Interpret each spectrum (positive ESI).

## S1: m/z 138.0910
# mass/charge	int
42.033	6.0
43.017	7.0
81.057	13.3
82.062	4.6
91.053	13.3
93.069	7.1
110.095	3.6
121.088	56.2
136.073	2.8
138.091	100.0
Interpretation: Composition C8H12NO+; not identified further. Estimated probability 1.00.
Peak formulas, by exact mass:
- 42.033 C2H4N+ (C6H8O lost)
- 43.017 C2H3O+ (C6H9N lost)
- 91.053 C7H7+ (CH5NO lost)
- 93.069 C7H9+ (CH3NO lost)
- 110.095 C7H12N+ (CO lost)
- 121.088 C8H11N+•
- 138.091 C8H12NO+ (precursor)
Candidates, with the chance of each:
- 1-hydroxy-2,3,4-trimethylpyridin-1-ium, Cc1cc[n+](O)c(C)c1C as [M]+ (14%)
- 1-hydroxy-2,3,6-trimethylpyridin-1-ium, Cc1ccc(C)[n+](O)c1C as [M]+ (11%)
- 1-hydroxy-2,4,6-trimethylpyridin-1-ium, Cc1cc(C)[n+](O)c(C)c1 as [M]+ (10%)
- 1-hydroxy-3,4,5-trimethylpyridin-1-ium, Cc1c[n+](O)cc(C)c1C as [M]+ (9%)
- 2,4,5-trimethyl-1-oxidopyridin-1-ium, Cc1cc(C)[n+]([O-])cc1C as [M+H]+ (4%)
- other (52%)

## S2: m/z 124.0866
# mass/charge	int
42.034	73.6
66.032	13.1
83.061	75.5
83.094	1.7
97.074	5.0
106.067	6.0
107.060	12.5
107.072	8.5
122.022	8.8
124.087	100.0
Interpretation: Composition C6H10N3+; not identified further. Estimated probability 1.00.
Peak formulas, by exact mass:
- 42.034 C2H4N+ (C4H6N2 lost)
- 83.061 C4H7N2+ (C2H3N lost)
- 107.060 C6H7N2+ (NH3 lost)
- 124.087 C6H10N3+ (precursor)

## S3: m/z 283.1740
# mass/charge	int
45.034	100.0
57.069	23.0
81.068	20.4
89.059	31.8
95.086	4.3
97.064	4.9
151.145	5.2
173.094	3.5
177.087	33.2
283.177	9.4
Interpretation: [M+H]+ of C12H26O7: Hexaethylene glycol, OCCOCCOCCOCCOCCOCCO. Estimated probability 0.92.
Peak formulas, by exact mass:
- 45.034 C2H5O+
- 57.069 C4H9+
- 89.059 C4H9O2+
- 95.086 C7H11+
- 97.064 C6H9O+
- 283.177 C12H27O7+ (precursor)
Candidates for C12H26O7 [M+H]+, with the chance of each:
- Hexaethylene glycol, OCCOCCOCCOCCOCCOCCO (92%)
- other (8%)

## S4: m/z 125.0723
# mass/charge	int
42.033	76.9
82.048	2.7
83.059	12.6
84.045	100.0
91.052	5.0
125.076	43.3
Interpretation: No annotation.

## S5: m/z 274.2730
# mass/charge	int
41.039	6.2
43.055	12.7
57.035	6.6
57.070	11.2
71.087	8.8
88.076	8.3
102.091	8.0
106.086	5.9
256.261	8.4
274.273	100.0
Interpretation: Composition C16H36NO2+; not identified further. Class: Organonitrogen compounds. Estimated probability 1.00.
Peak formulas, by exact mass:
- 41.039 C3H5+
- 43.055 C3H7+
- 57.070 C4H9+
- 88.076 C4H10NO+
- 102.091 C5H12NO+
- 106.086 C4H12NO2+
- 274.273 C16H36NO2+ (precursor)
Candidates, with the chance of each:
- Lauryldiethanolamine, CCCCCCCCCCCCN(CCO)CCO as [M+H]+ (41%)
- Palmitic acid, CCCCCCCCCCCCCCCC(=O)O as [M+NH4]+ (12%)
- other (47%)

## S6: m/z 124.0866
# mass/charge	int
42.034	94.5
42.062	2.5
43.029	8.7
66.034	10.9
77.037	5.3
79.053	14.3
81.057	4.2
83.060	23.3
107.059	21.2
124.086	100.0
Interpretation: Composition C6H10N3+; not identified further. Estimated probability 1.00.
Peak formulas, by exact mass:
- 42.034 C2H4N+ (C4H6N2 lost)
- 66.034 C4H4N+ (C2H6N2 lost)
- 83.060 C4H7N2+ (C2H3N lost)
- 124.086 C6H10N3+ (precursor)

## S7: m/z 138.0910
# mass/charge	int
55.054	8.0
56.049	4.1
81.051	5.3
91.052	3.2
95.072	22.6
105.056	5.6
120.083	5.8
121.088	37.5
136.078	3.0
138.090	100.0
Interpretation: Composition C8H12NO+; not identified further. Estimated probability 1.00.
Peak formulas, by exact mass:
- 55.054 C4H7+ (C4H5NO lost)
- 56.049 C3H6N+ (C5H6O lost)
- 105.056 C7H7N+•
- 121.088 C8H11N+•
- 138.090 C8H12NO+ (precursor)
Candidates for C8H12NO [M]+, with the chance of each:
- 1-hydroxy-3,4,5-trimethylpyridin-1-ium, Cc1c[n+](O)cc(C)c1C (9%)
- 1-hydroxy-2,4,5-trimethylpyridin-1-ium, Cc1cc(C)[n+](O)cc1C (6%)
- 1-hydroxy-2,4,6-trimethylpyridin-1-ium, Cc1cc(C)[n+](O)c(C)c1 (6%)
- 1-hydroxy-2,3,4-trimethylpyridin-1-ium, Cc1cc[n+](O)c(C)c1C (5%)
- other (74%)

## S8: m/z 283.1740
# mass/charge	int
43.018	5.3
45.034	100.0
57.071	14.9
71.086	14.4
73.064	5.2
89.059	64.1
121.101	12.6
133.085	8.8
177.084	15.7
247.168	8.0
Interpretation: [M+H]+ of C12H26O7: Hexaethylene glycol, OCCOCCOCCOCCOCCOCCO. Class: Organooxygen compounds. Estimated probability 0.93.
Peak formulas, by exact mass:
- 43.018 C2H3O+
- 45.034 C2H5O+
- 57.071 C4H9+
- 71.086 C5H11+
- 73.064 C4H9O+
- 89.059 C4H9O2+
- 121.101 C9H13+
- 133.085 C6H13O3+
Candidates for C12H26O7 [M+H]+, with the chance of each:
- Hexaethylene glycol, OCCOCCOCCOCCOCCOCCO (93%)
- other (7%)

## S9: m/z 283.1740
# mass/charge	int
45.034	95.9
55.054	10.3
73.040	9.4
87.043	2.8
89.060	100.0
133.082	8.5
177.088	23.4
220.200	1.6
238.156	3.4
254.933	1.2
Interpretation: [M+H]+ of C12H26O7: Hexaethylene glycol, OCCOCCOCCOCCOCCOCCO. Class: Organooxygen compounds. Estimated probability 0.95.
Peak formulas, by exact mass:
- 45.034 C2H5O+
- 55.054 C4H7+
- 89.060 C4H9O2+
Candidates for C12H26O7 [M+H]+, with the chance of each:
- Hexaethylene glycol, OCCOCCOCCOCCOCCOCCO (95%)
- other (5%)

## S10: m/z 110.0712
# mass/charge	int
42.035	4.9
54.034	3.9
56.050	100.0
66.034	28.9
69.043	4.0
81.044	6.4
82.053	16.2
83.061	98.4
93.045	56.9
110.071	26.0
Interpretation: Composition C5H8N3+; not identified further. Possibly formed in the source. Estimated probability 1.00.
Peak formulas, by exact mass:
- 42.035 C2H4N+ (C3H4N2 lost)
- 56.050 C3H6N+ (C2H2N2 lost)
- 66.034 C4H4N+ (CH4N2 lost)
- 81.044 C4H5N2+ (CH3N lost)
- 83.061 C4H7N2+ (HCN lost)
- 93.045 C5H5N2+ (NH3 lost)
- 110.071 C5H8N3+ (precursor)

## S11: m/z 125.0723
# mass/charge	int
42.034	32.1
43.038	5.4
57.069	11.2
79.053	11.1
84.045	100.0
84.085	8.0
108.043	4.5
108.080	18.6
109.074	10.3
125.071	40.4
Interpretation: Composition C6H9N2O+; not identified further. Estimated probability 0.91.
Peak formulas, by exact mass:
- 42.034 C2H4N+ (C4H5NO lost)
- 57.069 C4H9+ (C2N2O lost)
- 84.045 C4H6NO+ (C2H3N lost)
- 125.071 C6H9N2O+ (precursor)

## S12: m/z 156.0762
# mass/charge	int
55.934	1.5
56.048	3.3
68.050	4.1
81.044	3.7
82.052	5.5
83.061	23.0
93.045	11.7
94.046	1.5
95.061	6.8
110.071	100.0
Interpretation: [M+H]+, C6H9N3O2, NC(Cc1c[nH]cn1)C(=O)O, histidine [level 2].
Peak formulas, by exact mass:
- 56.048 C3H6N+
- 68.050 C4H6N+ (C2H4N2O2 lost)
- 81.044 C4H5N2+ (C2H5NO2 lost)
- 83.061 C4H7N2+ (C2H3NO2 lost)
- 93.045 C5H5N2+ (CH5NO2 lost)
- 95.061 C5H7N2+ (CH3NO2 lost)
- 110.071 C5H8N3+ histidine immonium

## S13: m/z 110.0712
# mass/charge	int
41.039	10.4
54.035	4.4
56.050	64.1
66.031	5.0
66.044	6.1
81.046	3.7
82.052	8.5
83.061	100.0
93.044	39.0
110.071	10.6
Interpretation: Ion C5H8N3+, likely [M+H]+ of C5H7N3; structure open. Estimated probability 0.89.
Peak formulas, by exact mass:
- 41.039 C3H5+ (C2H3N3 lost)
- 56.050 C3H6N+ (C2H2N2 lost)
- 83.061 C4H7N2+ (HCN lost)
- 93.044 C5H5N2+ (NH3 lost)
- 110.071 C5H8N3+ (precursor)
Candidates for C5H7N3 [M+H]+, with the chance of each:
- 2-(1H-imidazol-5-yl)ethenamine, NC=Cc1cnc[nH]1 (7%)
- 3,4-diaminopyridine, N=c1cc[nH]cc1N (4%)
- other (89%)

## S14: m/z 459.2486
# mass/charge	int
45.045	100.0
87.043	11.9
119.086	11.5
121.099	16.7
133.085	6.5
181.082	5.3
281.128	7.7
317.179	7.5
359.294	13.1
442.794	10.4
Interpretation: Unassigned.

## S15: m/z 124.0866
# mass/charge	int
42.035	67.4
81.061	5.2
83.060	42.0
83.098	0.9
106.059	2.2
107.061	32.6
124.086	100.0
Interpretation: Composition C6H10N3+; not identified further. Possibly formed in the source. Estimated probability 1.00.
Peak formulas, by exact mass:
- 42.035 C2H4N+ (C4H6N2 lost)
- 83.060 C4H7N2+ (C2H3N lost)
- 107.061 C6H7N2+ (NH3 lost)
- 124.086 C6H10N3+ (precursor)

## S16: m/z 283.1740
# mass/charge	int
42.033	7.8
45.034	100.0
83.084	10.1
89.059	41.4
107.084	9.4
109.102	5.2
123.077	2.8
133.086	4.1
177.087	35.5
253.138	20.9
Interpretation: [M+H]+ of C12H26O7: Hexaethylene glycol, OCCOCCOCCOCCOCCOCCO. Class: Organooxygen compounds. Estimated probability 0.93.
Peak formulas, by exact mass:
- 45.034 C2H5O+
- 83.084 C6H11+
- 89.059 C4H9O2+
- 107.084 C8H11+
- 109.102 C8H13+
- 133.086 C6H13O3+
Candidates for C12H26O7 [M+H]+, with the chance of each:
- Hexaethylene glycol, OCCOCCOCCOCCOCCOCCO (93%)
- other (7%)

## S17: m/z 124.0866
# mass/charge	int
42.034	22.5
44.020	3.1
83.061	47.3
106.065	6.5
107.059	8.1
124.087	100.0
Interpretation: Composition C6H10N3+; not identified further. Estimated probability 1.00.
Peak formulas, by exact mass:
- 42.034 C2H4N+ (C4H6N2 lost)
- 83.061 C4H7N2+ (C2H3N lost)
- 107.059 C6H7N2+ (NH3 lost)
- 124.087 C6H10N3+ (precursor)

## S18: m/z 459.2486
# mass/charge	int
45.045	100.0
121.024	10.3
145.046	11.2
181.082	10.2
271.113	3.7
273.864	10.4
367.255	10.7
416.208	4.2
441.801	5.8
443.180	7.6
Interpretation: Unknown.

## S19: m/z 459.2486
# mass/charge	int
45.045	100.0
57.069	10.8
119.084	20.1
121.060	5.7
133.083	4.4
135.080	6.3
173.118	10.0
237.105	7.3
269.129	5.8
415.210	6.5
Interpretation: Unassigned.

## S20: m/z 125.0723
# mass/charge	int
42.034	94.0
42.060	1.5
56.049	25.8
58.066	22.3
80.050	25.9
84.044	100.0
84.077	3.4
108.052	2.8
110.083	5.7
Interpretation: Composition C6H9N2O+; not identified further. Estimated probability 0.91.
Peak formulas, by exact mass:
- 42.034 C2H4N+ (C4H5NO lost)
- 56.049 C3H6N+ (C3H3NO lost)
- 80.050 C5H6N+ (CH3NO lost)
- 84.044 C4H6NO+ (C2H3N lost)

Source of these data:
Organism or sample type: Homo sapiens
Instrument: 6545 Q-TOF LC/MS
Data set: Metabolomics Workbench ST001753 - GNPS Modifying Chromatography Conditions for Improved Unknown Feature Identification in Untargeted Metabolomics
Keywords: GNPS
